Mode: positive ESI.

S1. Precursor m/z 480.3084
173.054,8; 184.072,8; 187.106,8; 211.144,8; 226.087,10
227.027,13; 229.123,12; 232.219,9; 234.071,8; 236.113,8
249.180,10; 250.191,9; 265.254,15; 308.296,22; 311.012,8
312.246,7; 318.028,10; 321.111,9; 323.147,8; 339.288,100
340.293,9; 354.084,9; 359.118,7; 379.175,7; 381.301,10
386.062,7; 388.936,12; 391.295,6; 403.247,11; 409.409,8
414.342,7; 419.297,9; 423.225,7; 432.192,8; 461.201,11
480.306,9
Composition C23H47NO7P+; not identified further. Class: Glycerophospholipids. It comes off at 6.7 min.
Peak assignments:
- 308.296 C20H38NO+
- 339.288 C21H39O3+
- 381.301 C23H41O4+ (H6NO3P lost)
- 391.295 C21H44O4P+ (C2H3NO3 lost)

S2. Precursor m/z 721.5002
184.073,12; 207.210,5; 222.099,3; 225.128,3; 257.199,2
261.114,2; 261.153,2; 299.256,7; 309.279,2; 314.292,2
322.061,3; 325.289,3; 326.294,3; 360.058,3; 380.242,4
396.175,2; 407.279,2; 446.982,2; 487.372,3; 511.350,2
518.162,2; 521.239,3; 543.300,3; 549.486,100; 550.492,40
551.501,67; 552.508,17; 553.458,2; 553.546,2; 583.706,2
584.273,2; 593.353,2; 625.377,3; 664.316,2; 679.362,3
Likely formula C38H73O10P ([M+H]+, ion C38H74O10P+). Class: Glycerophospholipids. It comes off at 7.0 min.
Peak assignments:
- 184.073 C9H12O4+•
- 207.210 C15H27+
- 299.256 C18H35O3+
- 549.486 C35H65O4+
- 551.501 C35H67O4+

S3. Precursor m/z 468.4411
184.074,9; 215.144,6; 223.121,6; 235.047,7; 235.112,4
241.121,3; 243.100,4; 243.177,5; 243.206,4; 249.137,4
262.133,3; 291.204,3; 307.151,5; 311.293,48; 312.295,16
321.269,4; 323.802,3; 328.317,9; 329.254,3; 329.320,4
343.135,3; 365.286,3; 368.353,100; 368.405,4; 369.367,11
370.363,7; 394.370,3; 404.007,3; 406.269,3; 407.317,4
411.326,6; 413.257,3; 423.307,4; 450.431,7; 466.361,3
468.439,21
Composition C29H58NO3+; not identified further. It comes off at 8.1 min.
Peak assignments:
- 311.293 C20H39O2+
- 368.353 C23H46NO2+
- 450.431 C29H56NO2+ (H2O lost)
- 468.439 C29H58NO3+ (precursor)

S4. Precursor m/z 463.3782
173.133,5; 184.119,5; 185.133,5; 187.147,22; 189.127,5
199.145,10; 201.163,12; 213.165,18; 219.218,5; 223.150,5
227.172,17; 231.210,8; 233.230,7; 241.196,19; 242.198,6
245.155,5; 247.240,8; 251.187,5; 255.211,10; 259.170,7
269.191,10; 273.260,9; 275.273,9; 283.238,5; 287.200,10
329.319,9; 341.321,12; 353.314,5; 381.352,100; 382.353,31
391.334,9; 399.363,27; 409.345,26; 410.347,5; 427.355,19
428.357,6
Likely formula C29H50O4 ([M+H]+, ion C29H51O4+). It comes off at 9.0 min.
Peak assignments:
- 173.133 C13H17+
- 185.133 C14H17+
- 189.127 C13H17O+
- 201.163 C15H21+
- 213.165 C16H21+
- 231.210 C17H27+
- 275.273 C20H35+
- 329.319 C24H41+
- 341.321 C25H41+
- 381.352 C28H45+ (CH6O4 lost)
- 391.334 C29H43+ (H8O4 lost)
- 399.363 C28H47O+ (CH2O2 + H2O lost)
- 409.345 C29H45O+ (3 H2O lost)
- 427.355 C29H47O2+ (2 H2O lost)

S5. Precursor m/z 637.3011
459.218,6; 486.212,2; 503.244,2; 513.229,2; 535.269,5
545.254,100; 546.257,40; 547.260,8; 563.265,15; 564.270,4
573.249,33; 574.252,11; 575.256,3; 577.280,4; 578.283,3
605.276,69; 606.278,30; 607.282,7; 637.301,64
Likely formula C37H40N4O6 ([M+H]+, ion C37H41N4O6+). Class: Tetrapyrroles and derivatives. It comes off at 9.1 min.
Chance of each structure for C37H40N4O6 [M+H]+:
- C=Cc1c(C)c2cc3[nH]c(cc4nc(c(CC(=O)OC)c5nc(cc1[nH]2)C(C)=C5C(=O)OC)C(CCC(=O)OC)C4C)c(C)c3C=C, p=33%
- C=Cc1cc2cc3[nH]c(cc4nc(cc5nc(cc1[nH]2)C(C)=C5CCC(=O)OC)C(CCC(=O)OC)=C4C)c(C)c3CCC(=O)OC, p=3%
- none of these, p=64%
Peak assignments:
- 535.269 C33H35N4O3+
- 545.254 C34H33N4O3+ (C3H8O3 lost)
- 563.265 C34H35N4O4+ (C3H6O2 lost)
- 573.249 C35H33N4O4+ (C2H8O2 lost)
- 577.280 C35H37N4O4+ (C2H4O2 lost)
- 605.276 C36H37N4O5+ (CH4O lost)
- 637.301 C37H41N4O6+ (precursor)

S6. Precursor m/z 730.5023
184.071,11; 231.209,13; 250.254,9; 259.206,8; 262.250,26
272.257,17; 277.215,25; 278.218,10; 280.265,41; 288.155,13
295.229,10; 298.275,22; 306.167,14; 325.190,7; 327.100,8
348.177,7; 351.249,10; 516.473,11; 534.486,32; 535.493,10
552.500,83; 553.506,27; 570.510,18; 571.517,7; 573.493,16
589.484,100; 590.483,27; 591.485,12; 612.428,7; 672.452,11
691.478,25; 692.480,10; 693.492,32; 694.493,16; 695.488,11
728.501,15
Composition C39H73NO9P+; not identified further. Class: Glycerophospholipids. It comes off at 9.2 min.
Peak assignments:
- 259.206 C18H27O+
- 272.257 C16H34NO2+
- 277.215 C18H29O2+
- 298.275 C18H36NO2+
- 348.177 C12H31NO8P+
- 534.486 C34H64NO3+
- 552.500 C34H66NO4+
- 570.510 C34H68NO5+
- 589.484 C37H65O5+
- 590.483 C37H67O3P+•
- 612.428 C37H58NO6+
- 695.488 C39H70NO7P+•

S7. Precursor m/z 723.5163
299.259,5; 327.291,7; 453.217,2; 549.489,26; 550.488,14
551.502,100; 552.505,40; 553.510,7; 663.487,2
Best ion formula, uncertain: C38H76O10P+. It comes off at 9.4 min.
Peak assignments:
- 299.259 C18H35O3+
- 327.291 C20H39O3+
- 549.489 C35H65O4+
- 551.502 C35H67O4+

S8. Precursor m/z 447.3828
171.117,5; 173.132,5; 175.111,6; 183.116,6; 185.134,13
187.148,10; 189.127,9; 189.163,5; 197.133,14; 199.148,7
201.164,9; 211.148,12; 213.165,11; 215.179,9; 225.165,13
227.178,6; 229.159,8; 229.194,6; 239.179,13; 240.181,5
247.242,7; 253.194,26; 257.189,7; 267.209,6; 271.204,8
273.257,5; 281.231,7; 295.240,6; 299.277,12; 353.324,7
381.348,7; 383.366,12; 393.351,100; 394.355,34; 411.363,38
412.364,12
Likely formula C29H50O3 ([M+H]+, ion C29H51O3+). Class: Steroids and steroid derivatives. It comes off at 9.6 min.
Peak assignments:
- 171.117 C13H15+
- 173.132 C13H17+
- 175.111 C12H15O+
- 183.116 C14H15+
- 187.148 C14H19+
- 189.127 C13H17O+
- 189.163 C14H21+
- 199.148 C15H19+
- 201.164 C15H21+
- 211.148 C16H19+
- 213.165 C16H21+
- 215.179 C16H23+
- 229.159 C16H21O+
- 229.194 C17H25+
- 239.179 C18H23+
- 247.242 C18H31+
- 273.257 C20H33+
- 383.366 C28H47+ (CH2O2 + H2O lost)
- 393.351 C29H45+ (3 H2O lost)
- 411.363 C29H47O+ (2 H2O lost)

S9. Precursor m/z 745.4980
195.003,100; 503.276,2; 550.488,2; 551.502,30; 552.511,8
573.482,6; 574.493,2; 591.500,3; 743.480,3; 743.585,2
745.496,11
Likely formula C38H75O10P ([M+Na]+, ion C38H75NaO10P+). Class: Glycerophospholipids. It comes off at 12.0 min.
Peak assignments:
- 195.003 C3H9NaO6P+
- 573.482 C35H66NaO4+
- 745.496 C38H75NaO10P+ (precursor)

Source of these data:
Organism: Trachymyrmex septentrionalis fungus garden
Mass spectrometer: maXis
Material: fungus garden
Extract: dichloromethane/methanol
Method: C18 reversed phase, ESI, maXis Q-TOF
Project: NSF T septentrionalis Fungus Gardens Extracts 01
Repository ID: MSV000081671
